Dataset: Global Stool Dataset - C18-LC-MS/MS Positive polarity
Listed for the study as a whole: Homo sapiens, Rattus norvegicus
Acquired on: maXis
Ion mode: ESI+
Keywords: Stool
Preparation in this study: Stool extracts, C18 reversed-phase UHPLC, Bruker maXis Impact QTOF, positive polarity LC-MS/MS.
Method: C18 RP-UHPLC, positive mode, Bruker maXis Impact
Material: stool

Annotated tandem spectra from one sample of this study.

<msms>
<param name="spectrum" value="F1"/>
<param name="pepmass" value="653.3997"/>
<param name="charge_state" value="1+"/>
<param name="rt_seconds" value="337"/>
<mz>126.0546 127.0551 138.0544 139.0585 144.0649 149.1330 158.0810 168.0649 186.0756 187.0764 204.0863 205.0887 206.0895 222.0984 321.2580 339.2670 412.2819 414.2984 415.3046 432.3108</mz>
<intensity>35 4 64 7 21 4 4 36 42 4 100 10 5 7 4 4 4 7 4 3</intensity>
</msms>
C34H57N2O10+; most likely C34H56N2O10 as [M+H]+. No structure assigned. Likely class: Steroids and steroid derivatives. (p = 0.97).
Possible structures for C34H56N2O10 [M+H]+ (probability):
  CC(=O)NC1C(OC2CC3CC(O)CCC3(C)C3CCC4(C)C(C(C)CCC(=O)NCC(=O)O)CCC4C23)OC(CO)C(O)C1O: 0.30
  CC(=O)NC1C(OC2CCC3(C)C(C2)CC(O)C2C3CCC3(C)C(C(C)CCC(=O)NCC(=O)O)CCC23)OC(CO)C(O)C1O: 0.20
  not listed: 0.50
Peak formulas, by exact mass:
  126.0546 C6H8NO2+
  138.0544 C7H8NO2+
  144.0649 C6H10NO3+
  168.0649 C8H10NO3+
  186.0756 C8H12NO4+
  204.0863 C8H14NO5+
  321.2580 C24H33+
  339.2670 C24H35O+
  412.2819 C26H38NO3+
  414.2984 C26H40NO3+
  415.3046 C23H43O6+

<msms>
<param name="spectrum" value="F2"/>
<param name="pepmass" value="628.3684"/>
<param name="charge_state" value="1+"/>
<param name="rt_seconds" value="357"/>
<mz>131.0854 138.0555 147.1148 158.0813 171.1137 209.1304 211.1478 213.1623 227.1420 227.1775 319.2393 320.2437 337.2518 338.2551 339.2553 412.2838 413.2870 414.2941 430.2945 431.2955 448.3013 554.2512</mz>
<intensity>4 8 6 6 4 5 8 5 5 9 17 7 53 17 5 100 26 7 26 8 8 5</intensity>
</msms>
C32H54NO11+; most likely C32H53NO11 as [M+H]+. No structure assigned. Likely class: Steroids and steroid derivatives. (p = 0.96).
Possible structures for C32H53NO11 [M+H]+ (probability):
  CC(CCC(=O)NCC(=O)O)C1CCC2C3C(O)CC4CC(OC5OC(CO)C(O)C(O)C5O)CCC4(C)C3CC(O)C12C (in silico): 0.18
  not listed: 0.82
Peak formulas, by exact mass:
  131.0854 C10H11+
  138.0555 C7H8NO2+
  158.0813 C7H12NO3+
  211.1478 C16H19+
  213.1623 C16H21+
  227.1420 C16H19O+
  227.1775 C17H23+
  319.2393 C24H31+
  337.2518 C24H33O+
  412.2838 C23H40O6+•
  430.2945 C26H40NO4+ (C6H14O7 lost)

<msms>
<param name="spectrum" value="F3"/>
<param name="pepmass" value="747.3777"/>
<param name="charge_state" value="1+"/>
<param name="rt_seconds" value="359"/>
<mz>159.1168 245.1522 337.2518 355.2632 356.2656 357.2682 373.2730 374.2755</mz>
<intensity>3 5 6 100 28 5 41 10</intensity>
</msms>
Ion formula C36H59O16+; adduct and structure open. Likely class: Steroids and steroid derivatives. (p = 1.00).
Peak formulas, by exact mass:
  245.1522 C16H21O2+
  337.2518 C24H33O+
  355.2632 C24H35O2+
  373.2730 C24H37O3+

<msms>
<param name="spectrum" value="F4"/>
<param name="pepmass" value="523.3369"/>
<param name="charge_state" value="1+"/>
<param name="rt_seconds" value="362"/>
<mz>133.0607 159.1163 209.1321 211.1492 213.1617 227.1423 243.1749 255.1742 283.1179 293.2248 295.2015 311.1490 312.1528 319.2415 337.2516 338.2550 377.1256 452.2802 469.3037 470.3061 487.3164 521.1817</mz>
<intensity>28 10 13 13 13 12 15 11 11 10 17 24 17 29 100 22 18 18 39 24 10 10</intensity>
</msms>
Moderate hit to Asn-CA, CC(CCC(=O)NC(CC(N)=O)C(=O)O)C1CCC2C3C(O)CC4CC(O)CCC4(C)C3CC(O)C12C; C28H46N2O7 as [M+H]+. The formula is firmer than the structure.
Peak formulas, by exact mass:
  133.0607 C4H9N2O3+
  159.1163 C12H15+
  209.1321 C16H17+
  227.1423 C16H19O+
  243.1749 C17H23O+
  255.1742 C18H23O+
  452.2802 C28H38NO4+ (H9NO3 lost)
  469.3037 C28H41N2O4+ (3 H2O lost)
  487.3164 C28H43N2O5+ (2 H2O lost)

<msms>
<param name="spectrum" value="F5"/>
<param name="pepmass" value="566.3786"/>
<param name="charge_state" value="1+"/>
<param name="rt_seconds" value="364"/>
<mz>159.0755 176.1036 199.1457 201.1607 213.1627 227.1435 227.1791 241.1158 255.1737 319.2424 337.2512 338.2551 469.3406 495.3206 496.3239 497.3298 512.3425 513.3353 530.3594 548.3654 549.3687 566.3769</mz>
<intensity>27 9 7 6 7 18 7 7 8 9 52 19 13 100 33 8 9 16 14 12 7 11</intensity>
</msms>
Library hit: Citrulline-CA; C30H51N3O7; [M+H]+; CC(CCC(=O)NC(CCCNC(N)=O)C(=O)O)C1CCC2C3C(O)CC4CC(O)CCC4(C)C3CC(O)C12C.
Peak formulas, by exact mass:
  159.0755 C6H11N2O3+ (piece *C(CCCNC(N)=O)C(=O)O)
  213.1627 C16H21+
  227.1435 C16H19O+
  227.1791 C17H23+
  255.1737 C18H23O+
  469.3406 C29H45N2O3+ (CH7NO4 lost)
  495.3206 C30H43N2O4+ (H9NO3 lost)
  530.3594 C30H48N3O5+ (2 H2O lost)
  548.3654 C30H50N3O6+ (H2O lost)
  566.3769 precursor

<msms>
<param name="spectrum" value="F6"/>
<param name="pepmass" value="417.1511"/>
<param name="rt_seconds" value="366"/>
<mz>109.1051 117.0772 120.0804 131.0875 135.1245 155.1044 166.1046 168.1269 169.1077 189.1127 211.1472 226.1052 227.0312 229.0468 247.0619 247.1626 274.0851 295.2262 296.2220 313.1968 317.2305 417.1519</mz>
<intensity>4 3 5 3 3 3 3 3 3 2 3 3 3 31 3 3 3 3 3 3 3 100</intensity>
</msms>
No annotation.

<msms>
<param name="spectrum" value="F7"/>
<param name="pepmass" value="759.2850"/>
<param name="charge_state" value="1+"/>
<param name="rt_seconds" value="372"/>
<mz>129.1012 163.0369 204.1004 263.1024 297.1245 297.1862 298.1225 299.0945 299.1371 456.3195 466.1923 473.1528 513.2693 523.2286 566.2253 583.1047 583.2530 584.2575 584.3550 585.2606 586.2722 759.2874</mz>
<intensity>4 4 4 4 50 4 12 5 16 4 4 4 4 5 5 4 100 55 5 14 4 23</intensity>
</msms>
C39H43N4O12+; most likely C39H42N4O12 as [M+H]+. No structure assigned. Likely class: Tetrapyrroles and derivatives. (p = 0.91).
Peak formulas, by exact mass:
  129.1012 C6H13N2O+
  297.1245 C17H17N2O3+
  299.1371 C17H19N2O3+
  584.2575 C30H38N3O9+ (C9H5NO3 lost)
  759.2874 precursor

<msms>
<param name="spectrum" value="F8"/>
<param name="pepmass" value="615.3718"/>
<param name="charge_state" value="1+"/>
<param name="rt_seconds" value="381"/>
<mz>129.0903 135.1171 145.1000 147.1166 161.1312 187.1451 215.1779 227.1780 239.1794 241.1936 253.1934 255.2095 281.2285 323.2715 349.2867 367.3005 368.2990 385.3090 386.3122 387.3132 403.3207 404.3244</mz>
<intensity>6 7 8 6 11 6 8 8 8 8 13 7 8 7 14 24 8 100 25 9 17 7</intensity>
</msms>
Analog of Cholic acid glucuronide (CC(CCC(=O)O)C1CCC2C3C(O)CC4CC(OC5OC(C(=O)O)C(O)C(O)C5O)CCC4(C)C3CC(O)C12C); mass difference +30.0470, +C2H6. So [M+H]+ of C32H54O11. The link is tentative.
Peak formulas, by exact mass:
  145.1000 C11H13+
  147.1166 C11H15+
  161.1312 C12H17+
  215.1779 C16H23+
  227.1780 C17H23+
  239.1794 C18H23+
  241.1936 C18H25+
  255.2095 C19H27+
  385.3090 C26H41O2+
  403.3207 C26H43O3+

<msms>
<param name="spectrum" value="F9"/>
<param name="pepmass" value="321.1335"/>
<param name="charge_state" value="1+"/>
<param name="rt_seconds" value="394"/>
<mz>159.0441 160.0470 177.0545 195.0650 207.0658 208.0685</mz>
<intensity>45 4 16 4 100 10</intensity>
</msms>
Level 2: mycophenolic acid | C17H20O6 | [M+H]+ | COc1c(C)c2c(c(O)c1CC=C(C)CCC(=O)O)C(=O)OC2. Belongs to Organoheterocyclic compounds / Isocoumarans.
Peak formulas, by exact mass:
  159.0441 C10H7O2+ (C7H14O4 lost)
  177.0545 C10H9O3+ (C7H12O3 lost)
  195.0650 C10H11O4+ (piece *c1c(O)c2c(c(C)c1OC)COC2=O)
  207.0658 C11H11O4+ (piece *Cc1c(O)c2c(c(C)c1OC)COC2=O)

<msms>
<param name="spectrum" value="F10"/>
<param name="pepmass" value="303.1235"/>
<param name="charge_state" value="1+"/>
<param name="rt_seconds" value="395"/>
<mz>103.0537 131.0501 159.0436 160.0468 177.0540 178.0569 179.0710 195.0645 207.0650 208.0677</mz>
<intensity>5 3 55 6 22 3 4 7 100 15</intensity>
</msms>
mycophenolic acid, COc1c(C)c2c(c(O)c1CC=C(C)CCC(=O)O)C(=O)OC2 or a close isomer (C17H20O6, [M+H-H2O]+). Likely class: Isocoumarans. (p = 0.93).
Possible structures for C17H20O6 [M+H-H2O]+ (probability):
  mycophenolic acid, COc1c(C)c2c(c(O)c1CC=C(C)CCC(=O)O)C(=O)OC2: 0.44
  COc1c(C)c2c(c(O)c1CC=C(C)CCC(=O)O)CC(=O)O2: 0.03
  not listed: 0.53
Peak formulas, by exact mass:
  103.0537 C8H7+
  159.0436 C10H7O2+ (C7H12O3 lost)
  177.0540 C10H9O3+ (C7H10O2 lost)
  195.0645 C10H11O4+ (C7H8O lost)
  207.0650 C11H11O4+ (C6H8O lost)

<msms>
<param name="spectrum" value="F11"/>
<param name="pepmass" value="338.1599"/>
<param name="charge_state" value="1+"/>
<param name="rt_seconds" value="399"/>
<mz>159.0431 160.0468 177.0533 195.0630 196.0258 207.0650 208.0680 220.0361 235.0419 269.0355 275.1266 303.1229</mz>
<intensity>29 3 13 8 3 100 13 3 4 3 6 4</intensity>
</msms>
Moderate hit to mycophenolic acid, COc1c(C)c2c(c(O)c1CC=C(C)CCC(=O)O)C(=O)OC2; C17H20O6 as [M+NH4]+. The formula is firmer than the structure. Class: Organoheterocyclic compounds / Isocoumarans.
Peak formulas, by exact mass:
  159.0431 C10H7O2+ (C7H17NO4 lost)
  177.0533 C10H9O3+ (C7H15NO3 lost)
  207.0650 C11H11O4+ (C6H13NO2 lost)
  275.1266 C16H19O4+ (CH5NO2 lost)

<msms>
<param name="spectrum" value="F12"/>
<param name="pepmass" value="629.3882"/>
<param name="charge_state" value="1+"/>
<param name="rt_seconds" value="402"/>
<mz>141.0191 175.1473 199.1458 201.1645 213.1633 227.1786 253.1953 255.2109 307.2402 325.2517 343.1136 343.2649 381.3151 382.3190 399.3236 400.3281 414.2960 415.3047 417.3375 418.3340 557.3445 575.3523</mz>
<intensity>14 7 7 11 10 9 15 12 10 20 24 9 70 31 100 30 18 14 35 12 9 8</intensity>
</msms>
C33H57O11+; most likely C33H56O11 as [M+H]+. No structure assigned. Likely class: Steroids and steroid derivatives. (p = 0.91).
Peak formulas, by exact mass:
  175.1473 C13H19+
  201.1645 C15H21+
  213.1633 C16H21+
  227.1786 C17H23+
  253.1953 C19H25+
  255.2109 C19H27+
  307.2402 C23H31+
  325.2517 C23H33O+
  399.3236 C27H43O2+
  415.3047 C23H43O6+
  417.3375 C27H45O3+
  557.3445 C33H49O7+ (H8O4 lost)

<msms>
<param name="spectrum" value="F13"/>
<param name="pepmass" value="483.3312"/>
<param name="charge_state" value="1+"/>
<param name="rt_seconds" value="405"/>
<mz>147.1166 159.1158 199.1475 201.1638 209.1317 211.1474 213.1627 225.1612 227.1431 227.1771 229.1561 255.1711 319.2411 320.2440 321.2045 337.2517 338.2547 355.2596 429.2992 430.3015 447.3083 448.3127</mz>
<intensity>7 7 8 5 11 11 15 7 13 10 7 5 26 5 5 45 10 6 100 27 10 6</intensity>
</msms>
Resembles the [M+H]+ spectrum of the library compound (CC(CCC(=O)OCCCO)C1CCC2C3C(O)CC4CC(O)CCC4(C)C3CC(O)C12C, m/z 467.3367); the precursor differs by +O. Ion C27H47O7+, neutral C27H46O7. Treat the relationship as a lead only.
Peak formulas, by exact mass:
  147.1166 C11H15+
  159.1158 C12H15+
  199.1475 C15H19+
  201.1638 C15H21+
  209.1317 C16H17+
  211.1474 C16H19+
  213.1627 C16H21+
  227.1431 C16H19O+
  319.2411 C24H31+ (C3H16O7 lost)
  337.2517 C24H33O+ (C3H14O6 lost)
  429.2992 C27H41O4+ (3 H2O lost)
  447.3083 C27H43O5+ (2 H2O lost)

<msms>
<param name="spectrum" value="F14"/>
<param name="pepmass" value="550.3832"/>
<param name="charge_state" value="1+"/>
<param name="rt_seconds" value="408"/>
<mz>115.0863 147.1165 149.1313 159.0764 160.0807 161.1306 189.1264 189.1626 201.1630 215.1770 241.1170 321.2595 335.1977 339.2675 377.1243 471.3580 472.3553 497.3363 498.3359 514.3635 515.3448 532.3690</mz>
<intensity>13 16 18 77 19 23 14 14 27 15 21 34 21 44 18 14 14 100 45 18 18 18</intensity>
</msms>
Citrulline-DCA, CC(CCC(=O)NC(CCCNC(N)=O)C(=O)O)C1CCC2C3CCC4CC(O)CCC4(C)C3CC(O)C12C or a close isomer (C30H51N3O6, [M+H]+). Likely class: Steroids and steroid derivatives. (p = 0.91).
Possible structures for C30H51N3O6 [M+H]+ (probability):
  Citrulline-DCA, CC(CCC(=O)NC(CCCNC(N)=O)C(=O)O)C1CCC2C3CCC4CC(O)CCC4(C)C3CC(O)C12C: 0.21
  Citrulline-UDCA, CC(CCC(=O)NC(CCCNC(N)=O)C(=O)O)C1CCC2C3C(O)CC4CC(O)CCC4(C)C3CCC12C: 0.04
  not listed: 0.75
Peak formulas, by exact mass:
  115.0863 C5H11N2O+
  147.1165 C11H15+
  149.1313 C11H17+
  159.0764 C6H11N2O3+
  189.1264 C13H17O+
  189.1626 C14H21+
  201.1630 C15H21+
  241.1170 C11H17N2O4+
  335.1977 C18H27N2O4+
  339.2675 C24H35O+
  471.3580 C29H47N2O3+ (CH5NO3 lost)
  472.3553 C28H46N3O3+ (C2H6O3 lost)
  497.3363 C30H45N2O4+ (2 H2O + NH3 lost)
  514.3635 C30H48N3O4+ (2 H2O lost)
  515.3448 C30H47N2O5+ (H2O + NH3 lost)

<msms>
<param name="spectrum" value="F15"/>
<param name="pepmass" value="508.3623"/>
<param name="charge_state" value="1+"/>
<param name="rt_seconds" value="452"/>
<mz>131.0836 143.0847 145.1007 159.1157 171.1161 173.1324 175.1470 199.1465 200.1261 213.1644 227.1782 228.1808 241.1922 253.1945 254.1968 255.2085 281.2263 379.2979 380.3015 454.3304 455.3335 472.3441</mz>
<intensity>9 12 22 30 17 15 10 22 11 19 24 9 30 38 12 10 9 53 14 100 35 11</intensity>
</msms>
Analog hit: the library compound | CC(CCC(O)CCO)C1CCC2C3C(O)CC4CC(O)CCC4(C)C3CC(O)C12C | [M+H-H2O]+ | delta +87.0320 | +C3H5NO2. That gives C29H50NO6+. Treat the relationship as a lead only.
Peak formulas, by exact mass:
  143.0847 C11H11+
  145.1007 C11H13+
  159.1157 C12H15+
  171.1161 C13H15+
  173.1324 C13H17+
  175.1470 C13H19+
  199.1465 C15H19+
  213.1644 C16H21+
  227.1782 C17H23+
  253.1945 C19H25+
  255.2085 C19H27+
  454.3304 C29H44NO3+ (3 H2O lost)
  472.3441 C29H46NO4+ (2 H2O lost)

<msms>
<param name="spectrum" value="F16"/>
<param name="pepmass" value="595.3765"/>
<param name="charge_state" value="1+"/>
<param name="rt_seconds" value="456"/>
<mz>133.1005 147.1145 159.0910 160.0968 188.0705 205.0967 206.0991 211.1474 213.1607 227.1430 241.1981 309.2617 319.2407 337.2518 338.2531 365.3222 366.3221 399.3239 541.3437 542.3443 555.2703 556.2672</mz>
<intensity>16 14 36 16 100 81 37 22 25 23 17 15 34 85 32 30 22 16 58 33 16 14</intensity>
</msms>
Tentative: Trp-CA (C35H50N2O6, [M+H]+), OC1CC2CC(O)CCC2(C)C2CC(O)C3(C)C(C(C)CCC(=O)NC(Cc4c[nH]c5ccccc45)C(=O)O)CCC3C12, or a close isomer.
Peak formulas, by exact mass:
  133.1005 C10H13+
  159.0910 C10H11N2+
  188.0705 C11H10NO2+
  205.0967 C11H13N2O2+
  211.1474 C16H19+
  213.1607 C11H21N2O2+
  227.1430 C16H19O+
  319.2407 C24H31+
  337.2518 C24H33O+
  541.3437 C35H45N2O3+ (3 H2O lost)
  542.3443 C32H48NO6+ (C3H3N lost)

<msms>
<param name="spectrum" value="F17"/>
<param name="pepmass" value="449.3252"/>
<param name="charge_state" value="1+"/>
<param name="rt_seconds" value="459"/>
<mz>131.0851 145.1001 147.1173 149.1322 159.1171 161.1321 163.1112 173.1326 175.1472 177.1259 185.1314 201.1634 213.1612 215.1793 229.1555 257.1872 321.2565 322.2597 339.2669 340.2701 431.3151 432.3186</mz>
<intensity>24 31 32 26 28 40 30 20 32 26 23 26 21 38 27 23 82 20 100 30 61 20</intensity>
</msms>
Ion formula C27H45O5+; adduct and structure open. Likely class: Steroids and steroid derivatives. (p = 0.99).
Peak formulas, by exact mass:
  131.0851 C10H11+
  145.1001 C11H13+
  147.1173 C11H15+
  149.1322 C11H17+
  159.1171 C12H15+
  161.1321 C12H17+
  163.1112 C11H15O+
  173.1326 C13H17+
  175.1472 C13H19+
  177.1259 C12H17O+
  185.1314 C14H17+
  201.1634 C15H21+
  215.1793 C16H23+
  321.2565 C24H33+ (C3H12O5 lost)
  339.2669 C24H35O+ (C3H10O4 lost)
  431.3151 C27H43O4+ (H2O lost)

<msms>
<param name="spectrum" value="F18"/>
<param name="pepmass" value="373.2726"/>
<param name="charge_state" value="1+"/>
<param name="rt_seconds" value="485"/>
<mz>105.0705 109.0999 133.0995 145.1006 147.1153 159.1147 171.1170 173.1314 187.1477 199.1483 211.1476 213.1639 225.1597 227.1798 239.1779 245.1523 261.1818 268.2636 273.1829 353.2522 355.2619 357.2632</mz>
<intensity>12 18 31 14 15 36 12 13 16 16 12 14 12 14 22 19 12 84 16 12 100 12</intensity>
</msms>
cholic acid, CC(CCC(=O)O)C1CCC2C3C(O)CC4CC(O)CCC4(C)C3CC(O)C12C or a close isomer (C24H40O5, [M+H-2H2O]+). Likely class: Steroids and steroid derivatives. (p = 0.93).
Possible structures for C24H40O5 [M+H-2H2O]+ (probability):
  cholic acid, CC(CCC(=O)O)C1CCC2C3C(O)CC4CC(O)CCC4(C)C3CC(O)C12C: 0.48
  3alpha,12alpha,15alpha-Trihydroxy-5beta-cholan-24-oic Acid, CC(CCC(=O)O)C1CC(O)C2C3CCC4CC(O)CCC4(C)C3CC(O)C12C: 0.05
  avicholic acid, CC(CCC(=O)O)C1C(O)CC2C3C(O)CC4CC(O)CCC4(C)C3CCC21C: 0.05
  Cygnocholic acid, CC(CCC(=O)O)C1CC(O)C2C3C(O)CC4CC(O)CCC4(C)C3CCC12C: 0.04
  1,3,12-Trihydroxycholan-24-oic acid, CC(CCC(=O)O)C1CCC2C3CCC4CC(O)CC(O)C4(C)C3CC(O)C12C: 0.04
  not listed: 0.34
Peak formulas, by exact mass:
  105.0705 C8H9+
  109.0999 C8H13+
  145.1006 C11H13+
  171.1170 C13H15+
  173.1314 C13H17+
  187.1477 C14H19+ (C10H18O3 lost)
  199.1483 C15H19+ (C9H18O3 lost)
  211.1476 C16H19+ (C8H18O3 lost)
  213.1639 C16H21+ (C8H16O3 lost)
  227.1798 C17H23+ (C7H14O3 lost)
  239.1779 C18H23+ (C6H14O3 lost)
  245.1523 C16H21O2+ (C8H16O lost)
  273.1829 C18H25O2+ (C6H12O lost)
  355.2619 C24H35O2+ (H2O lost)

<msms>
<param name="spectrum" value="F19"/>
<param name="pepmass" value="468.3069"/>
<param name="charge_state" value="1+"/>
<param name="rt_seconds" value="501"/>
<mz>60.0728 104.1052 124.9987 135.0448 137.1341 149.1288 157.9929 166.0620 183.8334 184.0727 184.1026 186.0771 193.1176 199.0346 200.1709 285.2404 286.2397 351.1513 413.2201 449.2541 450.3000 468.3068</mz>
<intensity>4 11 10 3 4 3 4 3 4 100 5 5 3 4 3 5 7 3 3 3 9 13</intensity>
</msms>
Ion formula C22H47NO7P+; adduct and structure open. Likely class: Glycerophospholipids. (p = 1.00).
Peak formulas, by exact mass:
  124.9987 C2H6O4P+
  184.0727 C5H15NO4P+
  285.2404 C17H33O3+ (C5H14NO4P lost)
  450.3000 C22H45NO6P+ (H2O lost)
  468.3068 precursor

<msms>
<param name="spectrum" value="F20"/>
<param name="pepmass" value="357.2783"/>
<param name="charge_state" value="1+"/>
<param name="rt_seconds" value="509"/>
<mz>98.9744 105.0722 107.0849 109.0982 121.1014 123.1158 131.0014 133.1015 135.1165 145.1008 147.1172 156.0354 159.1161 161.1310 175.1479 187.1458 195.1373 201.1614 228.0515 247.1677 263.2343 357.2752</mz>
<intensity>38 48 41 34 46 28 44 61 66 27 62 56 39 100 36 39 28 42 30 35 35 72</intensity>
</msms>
Ion formula C24H37O2+; adduct and structure open. Likely class: Steroids and steroid derivatives. (p = 1.00).
Peak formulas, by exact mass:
  107.0849 C8H11+
  121.1014 C9H13+
  123.1158 C9H15+
  133.1015 C10H13+
  135.1165 C10H15+
  145.1008 C11H13+
  147.1172 C11H15+
  159.1161 C12H15+ (C12H22O2 lost)
  161.1310 C12H17+ (C12H20O2 lost)
  175.1479 C13H19+ (C11H18O2 lost)
  195.1373 C12H19O2+ (C12H18 lost)
  247.1677 C16H23O2+ (C8H14 lost)
  357.2752 precursor
